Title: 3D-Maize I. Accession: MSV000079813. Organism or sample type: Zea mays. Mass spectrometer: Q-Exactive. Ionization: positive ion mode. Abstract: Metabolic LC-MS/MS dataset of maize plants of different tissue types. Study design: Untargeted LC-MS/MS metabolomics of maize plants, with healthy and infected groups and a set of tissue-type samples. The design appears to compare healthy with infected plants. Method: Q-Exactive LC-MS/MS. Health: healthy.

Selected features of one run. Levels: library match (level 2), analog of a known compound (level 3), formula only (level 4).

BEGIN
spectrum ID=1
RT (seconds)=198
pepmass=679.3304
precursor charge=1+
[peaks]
177.0572  7
203.0556  6 <C8H11O6+>
361.0830  4
379.0909  4
503.2269  4 <C25H36NaO9+>
503.2979  100 <C27H44NaO7+>
504.3008  37
505.3139  5 <C27H46NaO7+>
679.3288  90 <C33H52NaO13+ (precursor)>
END
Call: C33H52NaO13+; most likely C33H52O13 as [M+Na]+. No structure assigned. Estimated probability 0.98.

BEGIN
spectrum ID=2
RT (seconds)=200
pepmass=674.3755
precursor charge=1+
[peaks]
81.0705  6 <C6H9+>
85.0290  40 <C4H5O2+>
95.0860  6 <C7H11+>
97.0289  13 <C5H5O2+>
97.1016  5 <C7H13+>
105.0703  4
107.0859  4
109.1016  6 <C8H13+>
121.1014  7
123.1171  7
127.0391  19 <C6H7O3+>
130.0653  7
133.1013  14 <C10H13+>
135.1169  8 <C10H15+>
141.0182  40 <C6H5O4+>
145.0496  34 <C6H9O4+>
145.1011  7 <C11H13+>
147.1168  11 <C11H15+>
149.1325  13 <C11H17+>
151.1118  5 <C10H15O+>
159.0289  7 <C6H7O5+>
159.1169  16 <C12H15+>
161.1325  13 <C12H17+>
163.0601  11 <C6H11O5+>
165.1298  5
173.1350  10
175.1482  10 <C13H19+>
187.1482  18 <C14H19+>
201.1638  10 <C15H21+>
213.1642  4
227.1796  4
257.2263  10 <C19H29+>
283.2419  100 <C21H31+>
284.2452  27
301.2525  19 <C21H33O+>
302.2559  5
END
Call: C33H56NO13+; most likely C33H52O13 as [M+NH4]+. No structure assigned. Estimated probability 0.92.

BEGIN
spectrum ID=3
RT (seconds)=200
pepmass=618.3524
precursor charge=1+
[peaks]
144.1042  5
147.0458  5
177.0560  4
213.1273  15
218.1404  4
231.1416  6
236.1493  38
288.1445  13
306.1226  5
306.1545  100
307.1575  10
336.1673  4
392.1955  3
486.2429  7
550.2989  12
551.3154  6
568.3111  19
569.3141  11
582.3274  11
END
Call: No confident match or formula.

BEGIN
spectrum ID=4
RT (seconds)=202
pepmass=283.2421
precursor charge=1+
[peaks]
79.0556  3
81.0706  17 <C6H9+>
83.0869  7
91.0554  4 <C7H7+>
93.0713  6
95.0860  15 <C7H11+>
97.1017  22 <C7H13+>
105.0714  6
107.0860  8 <C8H11+>
109.1017  12 <C8H13+>
119.0860  10 <C9H11+>
121.1016  10
123.1172  18
131.0872  7
133.1013  18 <C10H13+>
135.1187  9
145.1014  15 <C11H13+>
147.1189  20
149.1328  10 <C11H17+>
159.1169  27 <C12H15+>
160.1209  3
161.1325  15 <C12H17+>
173.1327  20 <C13H17+>
174.1382  2
175.1507  12
187.1481  25 <C14H19+>
188.1544  6
189.1651  4 <C14H21+>
199.1511  6
201.1638  18 <C15H21+>
202.1108  5
202.1688  3
213.1667  5
219.1401  3
227.1819  4
283.2421  100 <C21H31+ (precursor)>
END
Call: Composition C21H31+; not identified further. Estimated probability 0.95.
Possible structures for C21H34O2 [M+H-2H2O]+ (probability): C=CC1CCC2C3C(O)CC4CC(O)CCC4(C)C3CCC12C: 0.12; C=CC1CCC2C3CCC4CC(O)CCC4(C)C3CC(O)C12C: 0.09; something else: 0.79

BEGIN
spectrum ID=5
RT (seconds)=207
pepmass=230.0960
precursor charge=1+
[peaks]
85.0299  4
86.0607  8 <C4H8NO+>
87.0446  81 <C4H7O2+>
97.0296  4
101.0613  5
109.1027  5
121.1030  4
126.0258  4
127.0325  100 <C5H7N2S+>
128.0375  6
130.0880  4
158.0833  5
172.0968  50
177.1301  4
185.0980  7
186.1060  49 <C8H16N3S+>
187.1120  7
195.1378  13
213.1304  4
230.0958  22 <C9H16N3O2S+ (precursor)>
END
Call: Composition C9H16N3O2S+; not identified further. Estimated probability 0.99.

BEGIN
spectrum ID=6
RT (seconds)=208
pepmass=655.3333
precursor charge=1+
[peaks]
83.0498  6 <C5H7O+>
85.0290  20 <C4H5O2+>
95.0861  6 <C7H11+>
97.0288  7 <C5H5O2+>
97.0653  46 <C6H9O+>
107.0871  4
109.0652  38 <C7H9O+>
109.1028  4
121.1028  4
123.0822  5
127.0407  10
133.1029  4
141.0183  20 <C6H5O4+>
145.0496  13 <C6H9O4+>
147.1189  4
149.0984  6
149.1346  17
173.1352  5
175.1507  4
177.0573  4
177.1303  5
181.0523  4
199.1512  4
211.1509  4
217.1983  5
241.0726  8
281.2264  19 <C21H29+>
282.2354  6
299.2063  5
299.2368  94 <C21H31O+>
300.2404  26
317.2123  6 <C20H29O3+>
317.2473  100 <C21H33O2+>
318.2511  25
328.1416  4
569.2978  5 <C29H45O11+>
END
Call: C33H51O13+; most likely C33H50O13 as [M+H]+. No structure assigned. Class: Steroids and steroid derivatives. Estimated probability 0.98.

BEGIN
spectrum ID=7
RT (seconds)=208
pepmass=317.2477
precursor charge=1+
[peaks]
79.0554  4 <C6H7+>
81.0713  11
83.0506  5
95.0862  9 <C7H11+>
97.0653  92 <C6H9O+>
98.0696  7
105.0715  4
107.0870  6
109.0651  78 <C7H9O+>
109.1016  8 <C8H13+>
110.0699  8
119.0870  6
121.0286  14 <C7H5O2+>
121.0662  5
121.1013  8
123.0809  10 <C8H11O+>
123.1184  9
133.1030  6
135.1184  4
145.1032  5
147.1184  4
149.1345  7
159.1190  6
173.1348  6
175.1503  4
177.1299  8
181.0496  16
202.1102  5
203.1818  5
273.2250  6
281.2262  16 <C21H29+>
282.2341  5
299.2369  19 <C21H31O+>
300.2457  5
306.1598  5
317.2474  100 <C21H33O2+ (precursor)>
END
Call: Composition C21H33O2+; not identified further. Class: Steroids and steroid derivatives. Estimated probability 1.00. Co-elutes with 6, which gives this ion as a fragment: possibly formed in the source.

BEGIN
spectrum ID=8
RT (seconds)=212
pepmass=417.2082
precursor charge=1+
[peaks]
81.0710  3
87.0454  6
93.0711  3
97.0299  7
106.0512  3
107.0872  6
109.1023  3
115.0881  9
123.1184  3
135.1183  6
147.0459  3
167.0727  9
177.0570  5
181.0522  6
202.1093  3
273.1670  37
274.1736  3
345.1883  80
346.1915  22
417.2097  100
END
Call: Not annotated.

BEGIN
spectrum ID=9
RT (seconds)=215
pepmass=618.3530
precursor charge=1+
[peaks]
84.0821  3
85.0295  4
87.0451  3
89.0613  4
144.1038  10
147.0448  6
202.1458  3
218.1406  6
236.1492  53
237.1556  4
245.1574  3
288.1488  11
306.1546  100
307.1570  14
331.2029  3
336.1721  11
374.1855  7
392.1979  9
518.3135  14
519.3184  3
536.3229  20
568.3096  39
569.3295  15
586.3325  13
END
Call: Unknown.

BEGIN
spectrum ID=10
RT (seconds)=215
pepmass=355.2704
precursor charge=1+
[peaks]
81.0707  6 <C6H9+>
95.0870  5
97.0765  24 <C5H9N2+>
113.0713  10 <C5H9N2O+>
114.0678  6
115.0869  19 <C5H11N2O+>
123.1185  5
141.0659  8 <C6H9N2O2+>
154.0975  46 <C7H12N3O+>
156.1748  100 <C10H22N+>
157.0629  5
157.1783  13
158.0926  6 <C6H12N3O2+>
181.1592  6 <C12H21O+>
182.0925  58 <C8H12N3O2+>
183.0983  4
198.1853  10 <C12H24NO+>
200.1031  19 <C8H14N3O3+>
213.1959  9 <C12H25N2O+>
215.2117  51 <C12H27N2O+>
216.2152  8
235.2169  11 <C15H27N2+>
238.1801  9 <C14H24NO2+>
252.2437  8 <C15H30N3+>
255.2064  13 <C14H27N2O2+>
270.2537  7 <C15H32N3O+>
281.2273  10
293.2116  6
294.2175  9 <C16H28N3O2+>
309.2647  52 <C17H33N4O+>
310.2715  12
312.2280  81 <C16H30N3O3+>
313.2312  17
327.2749  16 <C17H35N4O2+>
337.2595  15 <C18H33N4O2+>
355.2702  67 <C18H35N4O3+ (precursor)>
END
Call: Formula only (level 4): C18H34N4O3, [M+H]+.

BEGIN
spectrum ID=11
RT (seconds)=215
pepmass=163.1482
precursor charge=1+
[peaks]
79.0548  37 <C6H7+>
81.0705  99 <C6H9+>
82.0738  8
83.0861  8 <C6H11+>
91.0547  20 <C7H7+>
93.0704  54 <C7H9+>
94.0737  5
95.0497  5
95.0860  71 <C7H11+>
96.0893  7
97.1016  3
105.0701  4 <C8H9+>
107.0859  56 <C8H11+>
108.0892  5
109.1016  3
117.0701  30
118.0733  5
119.0858  17 <C9H11+>
121.1014  89
122.1046  10
135.0804  3
135.1169  7 <C10H15+>
139.9822  6
145.0647  5
147.0802  3
163.1481  100 <C12H19+ (precursor)>
END
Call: Composition C12H19+; not identified further. Estimated probability 1.00.

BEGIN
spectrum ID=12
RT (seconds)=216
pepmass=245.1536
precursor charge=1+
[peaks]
79.0548  9 <C6H7+>
81.0704  19 <C6H9+>
91.0547  15 <C7H7+>
93.0703  13 <C7H9+>
95.0859  21 <C7H11+>
105.0702  23 <C8H9+>
107.0859  8 <C8H11+>
117.0701  28 <C9H9+>
119.0857  20 <C9H11+>
121.1013  7
129.0700  17 <C10H9+>
131.0856  34 <C10H11+>
133.0648  7 <C9H9O+>
133.1012  16 <C10H13+>
143.0855  24 <C11H11+>
145.1011  19 <C11H13+>
151.0754  6 <C9H11O2+>
157.1011  31 <C12H13+>
159.1168  27 <C12H15+>
160.1243  9
163.0752  8 <C10H11O2+>
171.1167  16 <C13H15+>
173.1326  8 <C13H17+>
175.0753  8 <C11H11O2+>
183.1167  8 <C14H15+>
185.1324  38 <C14H17+>
186.1358  7
189.0909  9 <C12H13O2+>
199.1480  100 <C15H19+>
200.1514  20
203.1065  6 <C13H15O2+>
209.1323  8 <C16H17+>
217.1583  6 <C15H21O+>
227.1428  25 <C16H19O+>
228.1463  6
245.1534  95 <C16H21O2+ (precursor)>
END
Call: Composition C16H21O2+; not identified further. Possibly formed in the source. Estimated probability 1.00.

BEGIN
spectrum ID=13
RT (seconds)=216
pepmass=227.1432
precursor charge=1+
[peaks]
81.0705  9 <C6H9+>
91.0547  5 <C7H7+>
93.0704  5 <C7H9+>
95.0870  8
105.0703  8 <C8H9+>
107.0508  5
109.1015  17 <C8H13+>
117.0702  6 <C9H9+>
119.0858  9 <C9H11+>
129.0701  13 <C10H9+>
131.0874  10
133.0650  5 <C9H9O+>
133.1012  6 <C10H13+>
143.0856  15 <C11H11+>
145.0649  6 <C10H9O+>
145.1032  9
147.0824  4
155.0858  5 <C12H11+>
157.0649  21 <C11H9O+>
157.1012  16 <C12H13+>
159.0804  4 <C11H11O+>
159.1172  5 <C12H15+>
167.0880  9
169.1008  5 <C13H13+>
171.0805  11 <C12H11O+>
171.1167  9 <C13H15+>
173.1199  6
181.1012  9 <C14H13+>
183.1168  19 <C14H15+>
185.0968  19 <C13H13O+>
185.1326  14 <C14H17+>
199.1144  6
199.1481  41 <C15H19+>
200.1517  8
209.1325  24 <C16H17+>
227.1431  100 <C16H19O+ (precursor)>
END
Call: Composition C16H19O+; not identified further. Possibly formed in the source. Estimated probability 1.00. May be an in-source fragment of 12.

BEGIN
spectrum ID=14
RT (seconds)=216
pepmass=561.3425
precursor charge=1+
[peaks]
79.0548  12 <C6H7+>
81.0705  39 <C6H9+>
91.0547  15 <C7H7+>
93.0704  19 <C7H9+>
95.0860  51 <C7H11+>
105.0702  25 <C8H9+>
107.0859  16 <C8H11+>
109.1015  10 <C8H13+>
117.0701  27 <C9H9+>
119.0857  20 <C9H11+>
121.1013  20
129.0700  16 <C10H9+>
131.0856  32 <C10H11+>
133.0648  18 <C9H9O+>
133.1012  28 <C10H13+>
143.0855  21 <C11H11+>
145.1011  18 <C11H13+>
149.0598  12 <C9H9O2+>
151.0753  20 <C9H11O2+>
157.1012  28 <C12H13+>
159.1168  32 <C12H15+>
163.0752  11 <C10H11O2+>
163.1481  37 <C12H19+>
171.1167  15 <C13H15+>
173.1326  12 <C13H17+>
175.0752  8 <C11H11O2+>
185.1325  33 <C14H17+>
189.0907  8 <C12H13O2+>
199.1480  100 <C15H19+>
200.1514  19
209.1322  8 <C16H17+>
217.1585  19 <C15H21O+>
227.1428  27 <C16H19O+>
245.1534  84 <C16H21O2+>
246.1568  18
263.1639  20 <C16H23O3+>
END
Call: Composition C32H49O8+; not identified further. Estimated probability 1.00.
Possible structures for C16H24O4 [2M+H]+ (probability): CC1CCCC=CC2CC(O)CC2C(O)C=CC(=O)O1: 0.25; CC1CCCC=CC2CC(O)CC2(O)CC=CC(=O)O1: 0.05; 6alpha-hydroxybrefeldin C, CC1CCCC=CC2CCC(O)C2C(O)C=CC(=O)O1: 0.04; 4-epi-8alpha-hydroxy-15-epi-brefeldin C, CC1CCCC=CC2C(O)CCC2C(O)C=CC(=O)O1: 0.04; something else: 0.62

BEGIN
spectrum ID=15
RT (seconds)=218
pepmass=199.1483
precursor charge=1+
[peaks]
79.0549  5 <C6H7+>
81.0705  10 <C6H9+>
83.0861  3 <C6H11+>
91.0547  4 <C7H7+>
93.0705  6 <C7H9+>
95.0860  9 <C7H11+>
100.0762  3
101.0612  2
105.0702  6 <C8H9+>
107.0859  6 <C8H11+>
109.1028  2
117.0702  9 <C9H9+>
119.0857  8 <C9H11+>
121.1014  3
125.0043  2
128.1434  3
128.9510  5
129.0701  16 <C10H9+>
131.0856  13 <C10H11+>
133.1014  4 <C10H13+>
135.1169  4 <C10H15+>
135.9471  2
141.0405  2
143.0856  24 <C11H11+>
144.0909  3
145.1012  8 <C11H13+>
146.9614  4
148.0482  2
157.1012  32 <C12H13+>
158.1049  5
169.0721  3
171.1167  11 <C13H15+>
174.9914  4
184.0762  4
193.0051  2
199.1481  100 <C15H19+ (precursor)>
END
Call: Composition C15H19+; not identified further. Possibly formed in the source. Estimated probability 1.00.

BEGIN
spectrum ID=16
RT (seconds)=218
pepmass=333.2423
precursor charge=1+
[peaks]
81.0705  7 <C6H9+>
83.0498  4 <C5H7O+>
93.0704  5 <C7H9+>
95.0860  9 <C7H11+>
97.0653  71 <C6H9O+>
98.0686  5
105.0702  4 <C8H9+>
107.0858  5 <C8H11+>
109.0651  44 <C7H9O+>
109.1016  4 <C8H13+>
110.0682  4
119.0857  5 <C9H11+>
121.0650  5 <C8H9O+>
121.1014  7
123.0805  8 <C8H11O+>
131.0855  4 <C10H11+>
133.1013  5 <C10H13+>
135.1169  4 <C10H15+>
145.1012  6 <C11H13+>
147.1169  5 <C11H15+>
159.1167  6 <C12H15+>
161.1325  4 <C12H17+>
163.1482  4 <C12H19+>
171.1168  4 <C13H15+>
173.1326  6 <C13H17+>
175.1481  11 <C13H19+>
177.1274  6 <C12H17O+>
187.1482  5 <C14H19+>
201.1637  12 <C15H21+>
253.1948  14 <C19H25+>
271.2054  26 <C19H27O+>
272.2087  8
279.2098  4
297.2211  13
315.2311  5
333.2421  100 <C21H33O3+ (precursor)>
END
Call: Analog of Testosterone propionate (CCC(=O)OC1CCC2C3CC=C4CC(=O)CCC4(C)C3CCC12C); mass difference -12.0000, -C. (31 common, 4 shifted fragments) Formula C21H32O3, [M+H]+. Treat the relationship as a lead only.

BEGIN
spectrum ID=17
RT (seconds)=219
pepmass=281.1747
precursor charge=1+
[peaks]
79.0549  28 <C6H7+>
81.0705  100 <C6H9+>
91.0547  32 <C7H7+>
93.0704  46 <C7H9+>
95.0860  95 <C7H11+>
97.1027  23
99.0081  36 <C4H3O3+>
99.0809  39 <C6H11O+>
105.0702  52 <C8H9+>
107.0859  33 <C8H11+>
109.1015  27 <C8H13+>
113.0964  21 <C7H13O+>
117.0715  33
119.0858  37 <C9H11+>
121.1014  32
123.1169  30
129.0716  25
131.0857  40 <C10H11+>
133.0649  40 <C9H9O+>
133.1013  40 <C10H13+>
139.0390  28 <C7H7O3+>
143.0856  26
145.1012  25 <C11H13+>
147.1188  22
151.0754  21 <C9H11O2+>
157.1012  33
159.1168  51 <C12H15+>
163.1481  27 <C12H19+>
173.1328  25
185.1324  36 <C14H17+>
187.1481  26
199.1480  74 <C15H19+>
217.1585  32 <C15H21O+>
245.1534  52 <C16H21O2+>
263.1637  28 <C16H23O3+>
281.1785  23 <C16H25O4+ (precursor)>
END
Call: Tentative: 12,15-dihydroxy-7-methyl-8-oxabicyclo[11.3.0]hexadeca-2,10-dien-9-one (C16H24O4, [M+H]+), OC1C=CC(=O)OC(C)CCCC=CC2CC(O)CC12, or a close isomer.

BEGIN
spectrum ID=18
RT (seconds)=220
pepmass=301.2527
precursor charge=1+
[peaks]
81.0705  26 <C6H9+>
93.0704  13 <C7H9+>
95.0860  23 <C7H11+>
97.1027  8
98.9768  11
105.0703  14 <C8H9+>
107.0859  16 <C8H11+>
109.1015  22 <C8H13+>
116.9876  9
119.0859  11 <C9H11+>
120.0809  7
121.1013  21
123.1185  19
131.0858  7 <C10H11+>
133.1013  26 <C10H13+>
135.1169  25 <C10H15+>
145.1011  14 <C11H13+>
147.1168  38 <C11H15+>
149.1325  24 <C11H17+>
158.9965  20
159.1169  28 <C12H15+>
161.1325  39 <C12H17+>
162.1361  6
163.1483  7 <C12H19+>
165.1274  29 <C11H17O+>
173.1325  24 <C13H17+>
175.1484  25 <C13H19+>
177.0071  24
187.1482  22 <C14H19+>
201.1636  16 <C15H21+>
213.1637  6 <C16H21+>
227.1794  10 <C17H23+>
257.2262  22 <C19H29+>
283.2419  100 <C21H31+>
284.2450  29
301.2524  32 <C21H33O+ (precursor)>
END
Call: Composition C21H33O+; not identified further. Class: Steroids and steroid derivatives. Estimated probability 1.00.
